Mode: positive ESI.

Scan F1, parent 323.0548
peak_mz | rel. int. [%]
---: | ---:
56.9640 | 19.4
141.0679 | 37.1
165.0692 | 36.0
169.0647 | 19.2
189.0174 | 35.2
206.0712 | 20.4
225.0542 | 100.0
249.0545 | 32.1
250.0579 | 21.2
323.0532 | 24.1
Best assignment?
Composition C18H11O6+; not identified further. Eluted at 515 s.
Possible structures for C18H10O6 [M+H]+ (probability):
- 7-hydroxy-6-(7-hydroxy-2-oxochromen-6-yl)chromen-2-one, O=c1ccc2cc(-c3cc4ccc(=O)oc4cc3O)c(O)cc2o1 0.10
- 7-hydroxy-3-(7-hydroxy-2-oxochromen-3-yl)chromen-2-one, O=c1oc2cc(O)ccc2cc1-c1cc2ccc(O)cc2oc1=O 0.08
- 7,7'-Dihydroxy-6,8'-bicoumarin, O=c1ccc2cc(-c3c(O)ccc4ccc(=O)oc34)c(O)cc2o1 0.04
- 7-hydroxy-8-(7-hydroxy-2-oxochromen-3-yl)chromen-2-one, O=c1ccc2ccc(O)c(-c3cc4ccc(O)cc4oc3=O)c2o1 0.04
- other 0.74
Annotated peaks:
- 323.0532 C18H11O6+ precursor
- 249.0545 C16H9O3+ loss of C2H2O3
- 225.0542 C14H9O3+ loss of C4H2O3

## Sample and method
Organism: Aspergillus section Flavi
MS platform: Agilent Quadrupole Time-of-Flight LC/MS
Study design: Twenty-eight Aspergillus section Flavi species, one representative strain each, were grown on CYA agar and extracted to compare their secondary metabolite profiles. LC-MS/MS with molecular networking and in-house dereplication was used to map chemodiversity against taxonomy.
Sample metadata: time: 7 days; extract: isopropanol:ethyl acetate (1:3) with 1% formic acid; material: agar culture plugs; medium: Czapek yeast agar (CYA)
Study: Chemodiversity in Aspergillus section Flavi
